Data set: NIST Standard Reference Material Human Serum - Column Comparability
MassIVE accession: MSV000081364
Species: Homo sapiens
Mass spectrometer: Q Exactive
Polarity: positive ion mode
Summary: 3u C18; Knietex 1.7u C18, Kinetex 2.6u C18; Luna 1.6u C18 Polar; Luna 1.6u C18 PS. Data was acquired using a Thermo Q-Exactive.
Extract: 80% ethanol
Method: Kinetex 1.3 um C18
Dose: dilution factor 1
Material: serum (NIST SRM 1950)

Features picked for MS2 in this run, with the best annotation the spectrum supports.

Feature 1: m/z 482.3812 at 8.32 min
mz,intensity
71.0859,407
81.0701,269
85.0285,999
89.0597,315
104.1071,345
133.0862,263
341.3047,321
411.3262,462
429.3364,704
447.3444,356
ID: Level 3: CAR 21:2;O | C28H51NO5 | [M+H]+. The places of the oxygens and of any double bond are not determined.
Annotated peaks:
- 71.0859 C5H11+
- 81.0701 C6H9+
- 85.0285 C4H5O2+
- 104.1071 C5H14NO+
- 341.3047 C21H41O3+ (loss of C7H11NO2)
- 411.3262 C28H43O2+ (loss of H9NO3)
- 429.3364 C28H45O3+ (loss of 2 H2O + NH3)

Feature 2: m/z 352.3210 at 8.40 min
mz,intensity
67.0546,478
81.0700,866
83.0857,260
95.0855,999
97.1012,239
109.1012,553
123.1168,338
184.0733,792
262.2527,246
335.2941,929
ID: Formula only (level 4): ion C22H42NO2+; adduct uncertain.
Annotated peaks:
- 67.0546 C5H7+
- 81.0700 C6H9+
- 83.0857 C6H11+
- 95.0855 C7H11+
- 97.1012 C7H13+
- 109.1012 C8H13+
- 123.1168 C9H15+
- 262.2527 C18H32N+ (loss of C4H10O2)
- 335.2941 C22H39O2+ (loss of NH3)

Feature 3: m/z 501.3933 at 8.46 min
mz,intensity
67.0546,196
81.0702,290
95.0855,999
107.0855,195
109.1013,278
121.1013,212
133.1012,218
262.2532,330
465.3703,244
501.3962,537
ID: The ion is C32H53O4+. Confidence 0.97.
Annotated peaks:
- 67.0546 C5H7+
- 81.0702 C6H9+
- 95.0855 C7H11+
- 107.0855 C8H11+
- 109.1013 C8H13+
- 121.1013 C9H13+
- 133.1012 C10H13+
- 465.3703 C32H49O2+ (loss of 2 H2O)
- 501.3962 precursor

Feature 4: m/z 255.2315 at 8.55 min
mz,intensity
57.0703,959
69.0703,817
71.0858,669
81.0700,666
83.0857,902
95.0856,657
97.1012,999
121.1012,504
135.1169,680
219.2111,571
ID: The ion is C16H31O2+. Confidence 1.00.
Annotated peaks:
- 57.0703 C4H9+ (loss of C12H22O2)
- 69.0703 C5H9+ (loss of C11H22O2)
- 71.0858 C5H11+ (loss of C11H20O2)
- 81.0700 C6H9+ (loss of C10H22O2)
- 83.0857 C6H11+ (loss of C10H20O2)
- 95.0856 C7H11+ (loss of C9H20O2)
- 97.1012 C7H13+ (loss of C9H18O2)
- 121.1012 C9H13+ (loss of C7H18O2)
- 135.1169 C10H15+ (loss of C6H16O2)
- 219.2111 C16H27+ (loss of 2 H2O)

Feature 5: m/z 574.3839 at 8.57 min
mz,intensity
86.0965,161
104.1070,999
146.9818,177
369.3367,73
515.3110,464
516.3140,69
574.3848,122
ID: C28H58NNaO7P+; most likely C28H58NO7P as [M+Na]+. No structure assigned. Class: Glycerophospholipids. Confidence 1.00.
Annotated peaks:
- 86.0965 C5H12N+
- 104.1070 C5H14NO+
- 146.9818 C2H5NaO4P+
- 369.3367 C23H45O3+
- 515.3110 C25H49NaO7P+ (loss of C3H9N)
- 574.3848 precursor

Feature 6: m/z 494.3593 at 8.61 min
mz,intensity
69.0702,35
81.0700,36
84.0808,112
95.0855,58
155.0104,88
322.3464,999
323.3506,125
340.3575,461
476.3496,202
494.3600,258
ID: Tentative: LPE O-20:1 (C25H52NO6P, [M+H]+). The chain is known only by its carbons and double bonds.
Annotated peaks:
- 155.0104 C3H8O5P+
- 322.3464 C22H44N+ (loss of C3H9O6P)
- 340.3575 C22H46NO+ (loss of C3H7O5P)
- 476.3496 C25H51NO5P+ (loss of H2O)
- 494.3600 precursor

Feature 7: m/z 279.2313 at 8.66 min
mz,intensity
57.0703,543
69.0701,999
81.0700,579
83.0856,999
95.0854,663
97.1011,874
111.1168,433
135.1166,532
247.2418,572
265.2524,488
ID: The ion is C18H31O2+. Confidence 0.99.
Annotated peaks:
- 57.0703 C4H9+
- 69.0701 C5H9+
- 81.0700 C6H9+ (loss of C12H22O2)
- 83.0856 C6H11+ (loss of C12H20O2)
- 95.0854 C7H11+ (loss of C11H20O2)
- 97.1011 C7H13+ (loss of C11H18O2)
- 111.1168 C8H15+ (loss of C10H16O2)
- 135.1166 C10H15+ (loss of C8H16O2)

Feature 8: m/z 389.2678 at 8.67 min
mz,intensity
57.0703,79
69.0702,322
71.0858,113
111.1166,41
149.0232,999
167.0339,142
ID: The ion is C24H37O4+. Class: Benzene and substituted derivatives. Confidence 1.00.
Annotated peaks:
- 57.0703 C4H9+
- 69.0702 C5H9+
- 71.0858 C5H11+
- 111.1166 C8H15+
- 149.0232 C8H5O3+
- 167.0339 C8H7O4+

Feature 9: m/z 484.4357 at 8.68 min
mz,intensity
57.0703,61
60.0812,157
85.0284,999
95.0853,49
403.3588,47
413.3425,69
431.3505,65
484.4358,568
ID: [M+H]+ of CAR 22:0, C29H57NO4 (rule-based lipid annotation). The spectrum gives chain length, not branching or attachment site.
Annotated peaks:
- 57.0703 C4H9+
- 60.0812 C3H10N+
- 85.0284 C4H5O2+
- 95.0853 C7H11+
- 484.4358 precursor

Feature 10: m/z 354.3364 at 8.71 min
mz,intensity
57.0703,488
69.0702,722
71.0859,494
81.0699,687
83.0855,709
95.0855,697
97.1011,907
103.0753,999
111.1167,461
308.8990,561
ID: The ion is C22H44NO2+. Confidence 1.00.
Annotated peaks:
- 57.0703 C4H9+
- 69.0702 C5H9+
- 71.0859 C5H11+
- 81.0699 C6H9+
- 83.0855 C6H11+
- 95.0855 C7H11+
- 97.1011 C7H13+
- 103.0753 C5H11O2+
- 111.1167 C8H15+

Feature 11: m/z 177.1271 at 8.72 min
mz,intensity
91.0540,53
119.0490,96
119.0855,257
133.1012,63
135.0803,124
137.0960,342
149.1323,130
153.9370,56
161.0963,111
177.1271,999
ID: The ion is C12H17O+. Confidence 0.98.
Annotated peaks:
- 91.0540 C7H7+ (loss of C5H10O)
- 119.0490 C8H7O+ (loss of C4H10)
- 119.0855 C9H11+ (loss of C3H6O)
- 133.1012 C10H13+ (loss of C2H4O)
- 135.0803 C9H11O+ (loss of C3H6)
- 137.0960 C9H13O+ (loss of C3H4)
- 149.1323 C11H17+ (loss of CO)
- 161.0963 C11H13O+ (loss of CH4)
- 177.1271 precursor

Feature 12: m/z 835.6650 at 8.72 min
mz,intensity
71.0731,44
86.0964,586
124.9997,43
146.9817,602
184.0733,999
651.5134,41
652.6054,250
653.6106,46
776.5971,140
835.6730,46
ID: The ion is C47H93N2NaO6P+. Class: Sphingolipids. Confidence 0.92.
Annotated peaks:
- 86.0964 C5H12N+
- 146.9817 C2H5NaO4P+
- 651.5134 C39H72O5P+ (loss of C8H21N2NaO)
- 835.6730 precursor

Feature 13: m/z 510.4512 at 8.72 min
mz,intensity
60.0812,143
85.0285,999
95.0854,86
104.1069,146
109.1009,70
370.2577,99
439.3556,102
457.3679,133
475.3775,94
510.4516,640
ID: The ion is C31H60NO4+. Class: Fatty Acyls. Confidence 0.91.
Annotated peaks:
- 60.0812 C3H10N+
- 85.0285 C4H5O2+
- 95.0854 C7H11+
- 104.1069 C5H14NO+
- 109.1009 C8H13+
- 510.4516 precursor

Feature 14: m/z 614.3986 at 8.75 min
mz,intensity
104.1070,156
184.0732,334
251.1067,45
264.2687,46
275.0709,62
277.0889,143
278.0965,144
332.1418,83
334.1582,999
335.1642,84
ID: Unassigned.

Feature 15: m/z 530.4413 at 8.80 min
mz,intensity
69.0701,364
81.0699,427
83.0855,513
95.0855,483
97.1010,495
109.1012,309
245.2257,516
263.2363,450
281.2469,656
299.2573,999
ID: Formula C30H56O6 ([M+NH4]+), rings plus double bonds: 3. No structure assigned.
Annotated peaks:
- 69.0701 C5H9+
- 81.0699 C6H9+
- 83.0855 C6H11+
- 95.0855 C7H11+
- 97.1010 C7H13+
- 109.1012 C8H13+
- 245.2257 C18H29+
- 263.2363 C18H31O+
- 281.2469 C18H33O2+
- 299.2573 C18H35O3+

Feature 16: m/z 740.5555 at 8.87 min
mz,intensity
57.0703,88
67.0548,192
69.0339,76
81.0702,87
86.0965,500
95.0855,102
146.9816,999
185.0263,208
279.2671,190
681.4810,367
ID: C40H80NNaO7P+; most likely C40H80NO7P as [M+Na]+. No structure assigned. Class: Glycerophospholipids. Confidence 0.91.
Annotated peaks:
- 57.0703 C4H9+
- 67.0548 C5H7+
- 69.0339 C4H5O+
- 81.0702 C6H9+
- 86.0965 C5H12N+
- 95.0855 C7H11+
- 146.9816 C2H5NaO4P+
- 279.2671 C19H35O+
- 681.4810 C37H71NaO7P+ (loss of C3H9N)

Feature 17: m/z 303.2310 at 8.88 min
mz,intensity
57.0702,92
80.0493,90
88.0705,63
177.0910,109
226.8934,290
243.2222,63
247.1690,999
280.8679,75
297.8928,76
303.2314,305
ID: The ion is C20H31O2+. Confidence 0.93.
Possible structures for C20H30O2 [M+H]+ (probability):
- CC(C)(C)c1cc2c(c(C(C)(C)C)c1O)CC1(CCCC1)O2 0.16
- 1-(3,5-ditert-butyl-4-hydroxyphenyl)hex-2-en-1-one, CCCC=CC(=O)c1cc(C(C)(C)C)c(O)c(C(C)(C)C)c1 0.06
- something else 0.78
Annotated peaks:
- 57.0702 C4H9+
- 177.0910 C11H13O2+ (loss of C9H18)
- 247.1690 C16H23O2+ (loss of C4H8)
- 303.2314 precursor

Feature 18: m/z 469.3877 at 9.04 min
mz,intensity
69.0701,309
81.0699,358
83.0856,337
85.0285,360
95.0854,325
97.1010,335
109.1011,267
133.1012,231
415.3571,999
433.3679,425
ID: Best ion formula, uncertain: C28H53O5+. Another ion of the same compound would help confirm this. Confidence 0.61.
Annotated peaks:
- 69.0701 C5H9+
- 81.0699 C6H9+
- 83.0856 C6H11+
- 85.0285 C4H5O2+
- 95.0854 C7H11+
- 97.1010 C7H13+
- 109.1011 C8H13+
- 133.1012 C10H13+
- 415.3571 C28H47O2+ (loss of 3 H2O)
- 433.3679 C28H49O3+ (loss of 2 H2O)

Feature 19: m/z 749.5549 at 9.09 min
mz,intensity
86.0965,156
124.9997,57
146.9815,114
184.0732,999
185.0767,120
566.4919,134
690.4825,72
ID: The ion is C41H79N2NaO6P+. Class: Sphingolipids. Confidence 0.98.
Annotated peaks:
- 86.0965 C5H12N+
- 146.9815 C2H5NaO4P+
- 690.4825 C38H70NNaO6P+ (loss of C3H9N)

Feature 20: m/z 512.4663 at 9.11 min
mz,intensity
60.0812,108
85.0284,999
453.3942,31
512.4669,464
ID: CAR 24:0, C31H61NO4, [M+H]+; acylcarnitine by its class-specific fragments.
Annotated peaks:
- 60.0812 C3H10N+
- 85.0284 C4H5O2+
- 512.4669 precursor

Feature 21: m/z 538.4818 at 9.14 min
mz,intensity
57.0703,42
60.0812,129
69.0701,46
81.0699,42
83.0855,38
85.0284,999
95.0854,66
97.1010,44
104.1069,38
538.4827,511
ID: CAR 26:1, C33H63NO4, [M+H]+; acylcarnitine by its class-specific fragments. Double-bond position and branching are not determined.
Annotated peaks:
- 57.0703 C4H9+
- 60.0812 C3H10N+
- 69.0701 C5H9+
- 81.0699 C6H9+
- 85.0284 C4H5O2+
- 95.0854 C7H11+
- 97.1010 C7H13+
- 538.4827 precursor

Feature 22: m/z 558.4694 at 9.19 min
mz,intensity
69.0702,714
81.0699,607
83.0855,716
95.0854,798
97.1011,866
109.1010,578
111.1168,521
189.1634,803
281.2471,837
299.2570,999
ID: C32H64NO6+; most likely C32H60O6 as [M+NH4]+. No structure assigned. Class: Fatty Acyls. Confidence 0.93.
Annotated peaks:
- 69.0702 C5H9+
- 81.0699 C6H9+
- 83.0855 C6H11+
- 95.0854 C7H11+
- 97.1011 C7H13+
- 109.1010 C8H13+
- 111.1168 C8H15+
- 189.1634 C14H21+
- 281.2471 C18H33O2+
- 299.2570 C18H35O3+

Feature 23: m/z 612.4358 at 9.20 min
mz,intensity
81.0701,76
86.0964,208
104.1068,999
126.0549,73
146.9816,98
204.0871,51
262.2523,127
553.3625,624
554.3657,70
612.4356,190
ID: The ion is C32H64NNaO6P+. Another ion of the same compound would help confirm this. Confidence 0.93.
Annotated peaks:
- 81.0701 C6H9+
- 86.0964 C5H12N+
- 104.1068 C5H14NO+
- 126.0549 C6H8NO2+
- 146.9816 C2H5NaO4P+
- 262.2523 C18H32N+
- 553.3625 C29H55NaO6P+ (loss of C3H9N)
- 612.4356 precursor

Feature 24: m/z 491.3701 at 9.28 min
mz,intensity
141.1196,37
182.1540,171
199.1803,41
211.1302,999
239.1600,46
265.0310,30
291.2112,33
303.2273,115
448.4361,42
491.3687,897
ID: No annotation.

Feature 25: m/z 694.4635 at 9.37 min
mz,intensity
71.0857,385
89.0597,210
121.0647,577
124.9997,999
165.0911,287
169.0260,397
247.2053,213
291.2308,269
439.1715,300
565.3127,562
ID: C35H69NO10P+; most likely C35H65O10P as [M+NH4]+. No structure assigned. Confidence 0.91.
Annotated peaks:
- 71.0857 C5H11+
- 121.0647 C8H9O+
- 124.9997 C2H6O4P+
- 165.0911 C10H13O2+
- 169.0260 C4H10O5P+
- 247.2053 C17H27O+
- 291.2308 C19H31O2+
- 439.1715 C18H32O10P+
- 565.3127 C27H50O10P+ (loss of C8H19N)

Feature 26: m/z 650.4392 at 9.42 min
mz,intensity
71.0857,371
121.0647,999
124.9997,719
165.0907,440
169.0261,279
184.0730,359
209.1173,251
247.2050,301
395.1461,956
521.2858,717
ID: The ion is C33H65NO9P+. Confidence 0.92.
Annotated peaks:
- 71.0857 C5H11+
- 121.0647 C8H9O+
- 124.9997 C2H6O4P+
- 165.0907 C10H13O2+
- 169.0261 C4H10O5P+
- 184.0730 C5H15NO4P+
- 209.1173 C12H17O3+
- 247.2050 C17H27O+
- 395.1461 C16H28O9P+
- 521.2858 C25H46O9P+ (loss of C8H19N)

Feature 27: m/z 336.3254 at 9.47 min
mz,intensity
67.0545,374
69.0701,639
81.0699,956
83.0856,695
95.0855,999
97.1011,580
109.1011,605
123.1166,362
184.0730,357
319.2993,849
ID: Formula C22H41NO ([M+H]+), rings plus double bonds: 3. No structure assigned.
Annotated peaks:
- 67.0545 C5H7+
- 69.0701 C5H9+
- 81.0699 C6H9+
- 83.0856 C6H11+
- 95.0855 C7H11+
- 97.1011 C7H13+
- 109.1011 C8H13+
- 123.1166 C9H15+
- 319.2993 C22H39O+ (loss of NH3)

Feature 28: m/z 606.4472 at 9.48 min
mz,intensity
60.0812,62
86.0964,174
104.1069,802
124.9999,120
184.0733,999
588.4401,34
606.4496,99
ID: Level 3: LPC 24:1 | C32H64NO7P | [M+H]+. Double-bond position and branching are not determined.
Annotated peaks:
- 60.0812 C3H10N+
- 86.0964 C5H12N+
- 104.1069 C5H14NO+
- 124.9999 C2H6O4P+
- 184.0733 C5H15NO4P+
- 606.4496 precursor

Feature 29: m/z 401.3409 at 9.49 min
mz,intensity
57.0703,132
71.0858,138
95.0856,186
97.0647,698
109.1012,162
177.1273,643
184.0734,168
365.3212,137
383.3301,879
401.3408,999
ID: [M+H]+ of C27H44O2. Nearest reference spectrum 7-alpha-hydroxy-4-cholesten-3-one, CC(C)CCCC(C)C1CCC2C3C(O)CC4=CC(=O)CCC4(C)C3CCC12C; the fit is partial, so an isomer is as likely. The spectrum does not separate it from 7alpha-Hydroxy-4-cholesten-3-one (CC(C)CCCC(C)C1CCC2C3C(O)C=C4CC(=O)CCC4(C)C3CCC12C).
Annotated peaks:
- 71.0858 C5H11+
- 95.0856 C7H11+
- 97.0647 C6H9O+
- 109.1012 C8H13+
- 177.1273 C12H17O+
- 365.3212 C27H41+ (loss of 2 H2O)
- 383.3301 C27H43O+ (loss of H2O)
- 401.3408 precursor

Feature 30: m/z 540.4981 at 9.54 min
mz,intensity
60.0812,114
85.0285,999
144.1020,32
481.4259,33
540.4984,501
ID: [M+H]+ of CAR 26:0, C33H65NO4 (rule-based lipid annotation).
Annotated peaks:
- 60.0812 C3H10N+
- 85.0285 C4H5O2+
- 540.4984 precursor

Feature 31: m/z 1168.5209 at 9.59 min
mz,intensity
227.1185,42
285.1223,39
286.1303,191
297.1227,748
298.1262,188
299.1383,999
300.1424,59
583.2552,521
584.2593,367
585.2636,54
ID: No confident match or formula.

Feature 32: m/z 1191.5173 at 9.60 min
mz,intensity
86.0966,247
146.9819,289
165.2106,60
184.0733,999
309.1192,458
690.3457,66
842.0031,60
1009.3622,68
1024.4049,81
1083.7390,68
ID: No confident match or formula.

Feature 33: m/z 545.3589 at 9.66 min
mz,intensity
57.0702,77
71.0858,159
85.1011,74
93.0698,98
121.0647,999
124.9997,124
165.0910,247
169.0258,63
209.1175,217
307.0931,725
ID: C29H54O7P+; most likely C29H53O7P as [M+H]+. No structure assigned. Confidence 0.98.
Annotated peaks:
- 57.0702 C4H9+
- 71.0858 C5H11+
- 85.1011 C6H13+
- 93.0698 C7H9+
- 121.0647 C8H9O+
- 124.9997 C2H6O4P+
- 165.0910 C10H13O2+
- 169.0258 C4H10O5P+
- 209.1175 C12H17O3+
- 307.0931 C12H20O7P+

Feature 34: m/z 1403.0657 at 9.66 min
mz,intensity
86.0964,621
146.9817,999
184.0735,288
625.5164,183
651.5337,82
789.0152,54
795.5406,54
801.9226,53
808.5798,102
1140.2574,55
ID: No annotation.

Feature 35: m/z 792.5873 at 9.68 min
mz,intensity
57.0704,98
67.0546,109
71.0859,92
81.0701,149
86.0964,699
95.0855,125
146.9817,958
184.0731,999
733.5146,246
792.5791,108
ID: [M+H]+ of PC O-38:6, C46H82NO7P. Confidence 0.90.
Annotated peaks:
- 57.0704 C4H9+
- 67.0546 C5H7+
- 71.0859 C5H11+
- 81.0701 C6H9+
- 86.0964 C5H12N+
- 95.0855 C7H11+
- 184.0731 C5H15NO4P+
- 733.5146 C43H74O7P+ (loss of C3H9N)

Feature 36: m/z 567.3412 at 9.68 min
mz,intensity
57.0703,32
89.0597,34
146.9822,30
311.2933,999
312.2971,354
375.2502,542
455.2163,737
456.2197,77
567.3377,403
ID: C29H53NaO7P+; most likely C29H53O7P as [M+Na]+. No structure assigned. Another ion of the same compound would help confirm this. Confidence 0.92.
Annotated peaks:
- 311.2933 C20H39O2+
- 375.2502 C21H36NaO4+ (loss of C8H17O3P)
- 455.2163 C21H37NaO7P+ (loss of C8H16)
- 567.3377 precursor

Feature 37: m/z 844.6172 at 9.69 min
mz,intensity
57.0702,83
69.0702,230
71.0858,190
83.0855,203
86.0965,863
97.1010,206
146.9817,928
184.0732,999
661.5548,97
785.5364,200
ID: The ion is C48H88NNaO7P+. Class: Glycerophospholipids. Another ion of the same compound would help confirm this. Confidence 0.94.
Annotated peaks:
- 57.0702 C4H9+
- 69.0702 C5H9+
- 71.0858 C5H11+
- 83.0855 C6H11+
- 86.0965 C5H12N+
- 97.1010 C7H13+
- 146.9817 C2H5NaO4P+

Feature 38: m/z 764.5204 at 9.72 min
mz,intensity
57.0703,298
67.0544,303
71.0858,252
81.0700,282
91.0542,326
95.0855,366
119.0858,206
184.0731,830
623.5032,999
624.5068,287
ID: The ion is C43H75NO8P+. Class: Glycerophospholipids. Confidence 1.00.
Annotated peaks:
- 57.0703 C4H9+
- 67.0544 C5H7+
- 71.0858 C5H11+
- 81.0700 C6H9+
- 91.0542 C7H7+
- 95.0855 C7H11+
- 119.0858 C9H11+
- 184.0731 C5H15NO4P+
- 623.5032 C41H67O4+ (loss of C2H8NO4P)
